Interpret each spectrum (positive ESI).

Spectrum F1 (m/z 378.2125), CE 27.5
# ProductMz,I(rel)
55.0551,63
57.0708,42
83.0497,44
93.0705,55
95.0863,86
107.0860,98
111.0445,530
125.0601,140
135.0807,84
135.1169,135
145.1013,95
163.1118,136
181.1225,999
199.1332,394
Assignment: Ion C17H32NO8+, likely [M+NH4]+ of C17H28O8; structure open. Estimated probability 0.98.
Annotated peaks: 55.0551 C4H7+ | 57.0708 C4H9+ | 83.0497 C5H7O+ | 93.0705 C7H9+ | 95.0863 C7H11+ | 107.0860 C8H11+ | 111.0445 C6H7O2+ | 125.0601 C7H9O2+ | 135.0807 C9H11O+ | 135.1169 C10H15+ | 145.1013 C11H13+ | 163.1118 C11H15O+ | 181.1225 C11H17O2+ | 199.1332 C11H19O3+

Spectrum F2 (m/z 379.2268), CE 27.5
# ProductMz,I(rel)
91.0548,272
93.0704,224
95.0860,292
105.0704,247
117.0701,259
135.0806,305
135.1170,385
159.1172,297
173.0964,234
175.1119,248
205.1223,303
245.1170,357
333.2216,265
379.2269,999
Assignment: Ion formula C25H31O3+; adduct and structure open. Estimated probability 0.97.
Annotated peaks: 91.0548 C7H7+ | 93.0704 C7H9+ | 95.0860 C7H11+ | 105.0704 C8H9+ | 117.0701 C9H9+ | 135.0806 C9H11O+ | 135.1170 C10H15+ | 159.1172 C12H15+ | 173.0964 C12H13O+ | 175.1119 C12H15O+ | 205.1223 C13H17O2+ | 245.1170 C15H17O3+ | 333.2216 C24H29O+ | 379.2269 C25H31O3+ precursor

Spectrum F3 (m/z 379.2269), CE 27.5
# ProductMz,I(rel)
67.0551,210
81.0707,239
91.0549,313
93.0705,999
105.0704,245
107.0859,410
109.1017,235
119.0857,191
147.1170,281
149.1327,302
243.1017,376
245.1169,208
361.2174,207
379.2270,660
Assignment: Ion formula C25H31O3+; adduct and structure open. Estimated probability 0.97.
Annotated peaks: 67.0551 C5H7+ | 81.0707 C6H9+ | 91.0549 C7H7+ | 93.0705 C7H9+ | 105.0704 C8H9+ | 107.0859 C8H11+ | 109.1017 C8H13+ | 119.0857 C9H11+ | 147.1170 C11H15+ | 149.1327 C11H17+ | 243.1017 C15H15O3+ | 245.1169 C15H17O3+ | 361.2174 C25H29O2+ | 379.2270 C25H31O3+ precursor

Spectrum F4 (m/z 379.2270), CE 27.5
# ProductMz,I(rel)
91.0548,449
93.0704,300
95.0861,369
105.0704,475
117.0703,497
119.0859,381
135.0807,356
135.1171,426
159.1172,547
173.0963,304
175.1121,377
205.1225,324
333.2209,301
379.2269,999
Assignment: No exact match. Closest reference: 4-Androsten-11beta-ol-3,17-dione, CC12CC(O)C3C(CCC4=CC(=O)CCC43C)C1CCC2=O ([M+H]+ 303.1955), shifted by +76.0313 (+C6H4). (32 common, 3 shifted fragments) That gives C25H30O3 ([M+H]+). The link is tentative.
Annotated peaks: 91.0548 C7H7+ | 93.0704 C7H9+ | 95.0861 C7H11+ | 105.0704 C8H9+ | 117.0703 C9H9+ | 119.0859 C9H11+ | 135.0807 C9H11O+ | 135.1171 C10H15+ | 159.1172 C12H15+ | 173.0963 C12H13O+ | 379.2269 C25H31O3+ precursor

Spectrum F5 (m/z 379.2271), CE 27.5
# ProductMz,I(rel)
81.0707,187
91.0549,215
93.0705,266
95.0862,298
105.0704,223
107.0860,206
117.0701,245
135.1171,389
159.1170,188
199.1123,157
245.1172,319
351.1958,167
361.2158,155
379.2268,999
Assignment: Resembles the [M+H]+ spectrum of 4-Androsten-11beta-ol-3,17-dione (CC12CC(O)C3C(CCC4=CC(=O)CCC43C)C1CCC2=O, m/z 303.1955); the precursor differs by +C6H4. (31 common, 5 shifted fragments) Formula C25H30O3, [M+H]+. Treat the relationship as a lead only.
Annotated peaks: 81.0707 C6H9+ | 91.0549 C7H7+ | 93.0705 C7H9+ | 95.0862 C7H11+ | 105.0704 C8H9+ | 107.0860 C8H11+ | 117.0701 C9H9+ | 135.1171 C10H15+ | 159.1170 C12H15+ | 199.1123 C14H15O+ | 379.2268 C25H31O3+ precursor

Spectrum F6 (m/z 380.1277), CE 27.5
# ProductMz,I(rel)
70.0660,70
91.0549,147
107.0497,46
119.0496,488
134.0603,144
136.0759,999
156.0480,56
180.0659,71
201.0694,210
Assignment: Ion C17H22N3O5S+, likely [M+H]+ of C17H21N3O5S; structure open. Class: Carboxylic acids and derivatives. Estimated probability 0.79.
Annotated peaks: 70.0660 C4H8N+ | 91.0549 C7H7+ | 107.0497 C7H7O+ | 119.0496 C8H7O+ | 134.0603 C8H8NO+ | 136.0759 C8H10NO+ | 156.0480 C7H10NOS+ | 180.0659 C9H10NO3+

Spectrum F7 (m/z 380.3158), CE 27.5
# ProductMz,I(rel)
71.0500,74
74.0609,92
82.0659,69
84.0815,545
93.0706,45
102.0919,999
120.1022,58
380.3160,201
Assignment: Ion C23H42NO3+, likely [M+H]+ of C23H41NO3; structure open. Estimated probability 0.92.
Annotated peaks: 71.0500 C4H7O+ | 74.0609 C3H8NO+ | 82.0659 C5H8N+ | 84.0815 C5H10N+ | 93.0706 C7H9+ | 102.0919 C5H12NO+ | 120.1022 C5H14NO2+ | 380.3160 C23H42NO3+ precursor

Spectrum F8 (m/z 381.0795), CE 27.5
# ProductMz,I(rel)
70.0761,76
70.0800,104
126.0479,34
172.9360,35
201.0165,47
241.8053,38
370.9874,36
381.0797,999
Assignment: No confident match or formula.

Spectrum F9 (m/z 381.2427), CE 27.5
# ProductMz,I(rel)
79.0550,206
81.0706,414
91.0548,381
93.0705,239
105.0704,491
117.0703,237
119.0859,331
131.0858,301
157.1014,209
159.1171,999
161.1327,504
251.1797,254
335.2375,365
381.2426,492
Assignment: Ion formula C25H33O3+; adduct and structure open. Estimated probability 0.98.
Annotated peaks: 79.0550 C6H7+ | 81.0706 C6H9+ | 91.0548 C7H7+ | 93.0705 C7H9+ | 105.0704 C8H9+ | 117.0703 C9H9+ | 119.0859 C9H11+ | 131.0858 C10H11+ | 157.1014 C12H13+ | 159.1171 C12H15+ | 161.1327 C12H17+ | 251.1797 C19H23+ | 335.2375 C24H31O+ | 381.2426 C25H33O3+ precursor

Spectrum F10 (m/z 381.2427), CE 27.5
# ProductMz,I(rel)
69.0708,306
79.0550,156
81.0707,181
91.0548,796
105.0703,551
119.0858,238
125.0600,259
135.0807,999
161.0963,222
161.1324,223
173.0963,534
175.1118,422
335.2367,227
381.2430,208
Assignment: Best ion formula, uncertain: C25H33O3+. Estimated probability 0.86.
Annotated peaks: 69.0708 C5H9+ | 79.0550 C6H7+ | 81.0707 C6H9+ | 91.0548 C7H7+ | 105.0703 C8H9+ | 119.0858 C9H11+ | 125.0600 C7H9O2+ | 135.0807 C9H11O+ | 161.0963 C11H13O+ | 161.1324 C12H17+ | 173.0963 C12H13O+ | 175.1118 C12H15O+ | 381.2430 C25H33O3+ precursor

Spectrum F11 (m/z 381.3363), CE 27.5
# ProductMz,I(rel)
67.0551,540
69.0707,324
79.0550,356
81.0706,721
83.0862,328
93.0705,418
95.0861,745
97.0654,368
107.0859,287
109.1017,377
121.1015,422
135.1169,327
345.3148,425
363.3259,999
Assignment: Ion formula C24H45O3+; adduct and structure open. Class: Fatty Acyls. Estimated probability 0.99.
Annotated peaks: 67.0551 C5H7+ | 69.0707 C5H9+ | 79.0550 C6H7+ | 81.0706 C6H9+ | 83.0862 C6H11+ | 93.0705 C7H9+ | 95.0861 C7H11+ | 97.0654 C6H9O+ | 107.0859 C8H11+ | 109.1017 C8H13+ | 121.1015 C9H13+ | 135.1169 C10H15+ | 363.3259 C24H43O2+

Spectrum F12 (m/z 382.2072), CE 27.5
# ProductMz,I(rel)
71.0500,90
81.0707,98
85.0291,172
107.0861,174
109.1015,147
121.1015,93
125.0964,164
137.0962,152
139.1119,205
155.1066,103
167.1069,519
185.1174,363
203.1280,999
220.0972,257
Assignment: Ion C16H32NO9+, likely [M+NH4]+ of C16H28O9; structure open. Estimated probability 0.98.
Annotated peaks: 71.0500 C4H7O+ | 81.0707 C6H9+ | 85.0291 C4H5O2+ | 107.0861 C8H11+ | 109.1015 C8H13+ | 121.1015 C9H13+ | 125.0964 C8H13O+ | 137.0962 C9H13O+ | 139.1119 C9H15O+ | 155.1066 C9H15O2+ | 167.1069 C10H15O2+ | 185.1174 C10H17O3+ | 203.1280 C10H19O4+

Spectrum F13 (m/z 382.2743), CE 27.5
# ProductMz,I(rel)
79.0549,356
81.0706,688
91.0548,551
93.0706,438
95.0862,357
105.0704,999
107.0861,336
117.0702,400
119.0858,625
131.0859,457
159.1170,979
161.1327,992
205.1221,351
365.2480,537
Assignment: Best ion formula, uncertain: C25H36NO2+. Estimated probability 0.85.
Annotated peaks: 79.0549 C6H7+ | 81.0706 C6H9+ | 91.0548 C7H7+ | 93.0706 C7H9+ | 95.0862 C7H11+ | 105.0704 C8H9+ | 107.0861 C8H11+ | 117.0702 C9H9+ | 119.0858 C9H11+ | 131.0859 C10H11+ | 159.1170 C12H15+ | 161.1327 C12H17+ | 205.1221 C13H17O2+ | 365.2480 C25H33O2+
Possible structures for C25H32O2 [M+NH4]+ (probability): C=C1C=C2C(CC1)C1CCC3(CC)C(C4CC4C34CCC(=O)O4)C1C1CC21 (0.05) | C=C1C=C2C3CC3C3C(CCC4(C)C3C3CC3C43CCC(=O)O3)C2(C)CC1 (0.05) | 14,15-dehydro-ophiobolin G, CC(C)=CC=CC(C)=C1CCC2(C)CC3C(C)=CC(=O)C3C(C=O)=CCC12 (0.04) | something else (0.86)

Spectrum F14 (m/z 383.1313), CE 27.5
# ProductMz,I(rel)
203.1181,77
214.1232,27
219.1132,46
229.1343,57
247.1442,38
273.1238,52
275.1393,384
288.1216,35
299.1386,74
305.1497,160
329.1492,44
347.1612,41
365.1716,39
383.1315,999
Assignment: No confident match or formula.

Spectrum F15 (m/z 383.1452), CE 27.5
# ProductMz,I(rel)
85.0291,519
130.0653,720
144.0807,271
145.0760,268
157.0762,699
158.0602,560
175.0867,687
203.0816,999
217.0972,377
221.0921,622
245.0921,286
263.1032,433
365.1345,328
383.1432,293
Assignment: Ion C17H23N2O8+, likely [M+H]+ of C17H22N2O8; structure open. Estimated probability 0.93.
Annotated peaks: 85.0291 C4H5O2+ | 130.0653 C9H8N+ | 144.0807 C10H10N+ | 145.0760 C9H9N2+ | 157.0762 C10H9N2+ | 158.0602 C10H8NO+ | 175.0867 C10H11N2O+ | 203.0816 C11H11N2O2+ | 217.0972 C12H13N2O2+ | 221.0921 C11H13N2O3+ | 245.0921 C13H13N2O3+ | 263.1032 C13H15N2O4+ | 365.1345 C17H21N2O7+ | 383.1432 C17H23N2O8+ precursor

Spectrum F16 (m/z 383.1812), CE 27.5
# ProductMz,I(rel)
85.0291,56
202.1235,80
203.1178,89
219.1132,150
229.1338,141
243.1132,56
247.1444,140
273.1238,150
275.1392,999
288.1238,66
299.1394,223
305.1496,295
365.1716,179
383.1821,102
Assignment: Best formula C18H26N2O7 as [M+H]+; not identified further.
Annotated peaks: 85.0291 C4H5O2+ | 202.1235 C13H16NO+ | 203.1178 C12H15N2O+ | 219.1132 C12H15N2O2+ | 229.1338 C14H17N2O+ | 247.1444 C14H19N2O2+ | 273.1238 C15H17N2O3+ | 275.1392 C15H19N2O3+ | 288.1238 C16H18NO4+ | 299.1394 C17H19N2O3+ | 305.1496 C16H21N2O4+ | 365.1716 C18H25N2O6+ | 383.1821 C18H27N2O7+ precursor

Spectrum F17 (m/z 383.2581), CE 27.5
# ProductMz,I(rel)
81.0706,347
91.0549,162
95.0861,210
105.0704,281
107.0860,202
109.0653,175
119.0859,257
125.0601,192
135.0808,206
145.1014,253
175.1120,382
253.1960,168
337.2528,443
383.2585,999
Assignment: Ion formula C25H35O3+; adduct and structure open. Class: Steroids and steroid derivatives. Estimated probability 0.99.
Annotated peaks: 81.0706 C6H9+ | 91.0549 C7H7+ | 95.0861 C7H11+ | 105.0704 C8H9+ | 107.0860 C8H11+ | 109.0653 C7H9O+ | 119.0859 C9H11+ | 125.0601 C7H9O2+ | 135.0808 C9H11O+ | 145.1014 C11H13+ | 175.1120 C12H15O+ | 253.1960 C19H25+ | 337.2528 C24H33O+ | 383.2585 C25H35O3+ precursor

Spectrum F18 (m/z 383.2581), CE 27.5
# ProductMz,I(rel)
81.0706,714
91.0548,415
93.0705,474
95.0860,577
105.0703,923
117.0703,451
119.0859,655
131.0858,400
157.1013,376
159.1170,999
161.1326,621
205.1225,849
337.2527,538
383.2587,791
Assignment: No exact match. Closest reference: 9-acetyl-17-hydroxy-10,14-dimethyl-20-oxahexacyclo[11.9.0.0<2,10>.0<4,9>.0<14, 19>.0<19,21>]docosane, CC(=O)C12CCCCC1CC1C3CC4OC45CC(O)CCC5(C)C3CCC12C ([M+H-H2O]+ 369.2788), shifted by +13.9793 (+O -H2). (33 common, 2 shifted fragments) Ion formula C25H35O3+. Likely change: CH2 oxidized to a carbonyl. The formula is firmer than the structure.
Annotated peaks: 81.0706 C6H9+ | 91.0548 C7H7+ | 93.0705 C7H9+ | 95.0860 C7H11+ | 105.0703 C8H9+ | 117.0703 C9H9+ | 119.0859 C9H11+ | 131.0858 C10H11+ | 157.1013 C12H13+ | 159.1170 C12H15+ | 161.1326 C12H17+ | 205.1225 C13H17O2+ | 383.2587 C25H35O3+ precursor

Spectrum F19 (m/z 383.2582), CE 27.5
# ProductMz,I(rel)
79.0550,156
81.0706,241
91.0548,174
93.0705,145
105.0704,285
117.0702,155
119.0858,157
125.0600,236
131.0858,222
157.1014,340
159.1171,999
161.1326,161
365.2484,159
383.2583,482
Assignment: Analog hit: 21,21-O-dihydroophiobolin G | CC(C)=CC=CC(C)C1CCC2(C)CC3C(C)=CC(=O)C3C(CO)=CCC12 | [M+H-H2O]+ | delta +31.9898 | +O2. (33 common, 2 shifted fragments) Ion formula C25H35O3+. The formula is firmer than the structure.
Annotated peaks: 79.0550 C6H7+ | 81.0706 C6H9+ | 91.0548 C7H7+ | 93.0705 C7H9+ | 105.0704 C8H9+ | 117.0702 C9H9+ | 119.0858 C9H11+ | 125.0600 C7H9O2+ | 131.0858 C10H11+ | 157.1014 C12H13+ | 159.1171 C12H15+ | 383.2583 C25H35O3+ precursor

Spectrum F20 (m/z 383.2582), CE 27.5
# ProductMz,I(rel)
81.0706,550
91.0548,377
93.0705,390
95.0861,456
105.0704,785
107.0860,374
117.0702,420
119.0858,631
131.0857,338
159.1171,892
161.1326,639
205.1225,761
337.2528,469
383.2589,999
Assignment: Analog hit: 9-acetyl-17-hydroxy-10,14-dimethyl-20-oxahexacyclo[11.9.0.0<2,10>.0<4,9>.0<14, 19>.0<19,21>]docosane | CC(=O)C12CCCCC1CC1C3CC4OC45CC(O)CCC5(C)C3CCC12C | [M+H-H2O]+ | delta +13.9793 | +O -H2. 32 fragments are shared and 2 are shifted. That gives C25H35O3+. Probably CH2 oxidized to a carbonyl; the site is not known. Treat the relationship as a lead only.
Annotated peaks: 81.0706 C6H9+ | 91.0548 C7H7+ | 93.0705 C7H9+ | 95.0861 C7H11+ | 105.0704 C8H9+ | 107.0860 C8H11+ | 117.0702 C9H9+ | 119.0858 C9H11+ | 131.0857 C10H11+ | 159.1171 C12H15+ | 161.1326 C12H17+ | 205.1225 C13H17O2+ | 383.2589 C25H35O3+ precursor

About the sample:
Study organism: Laurus nobilis
MS platform: Q Exactive
Title: Reference metabolome of Laurus nobilis, several tissues, redundant spectra removed
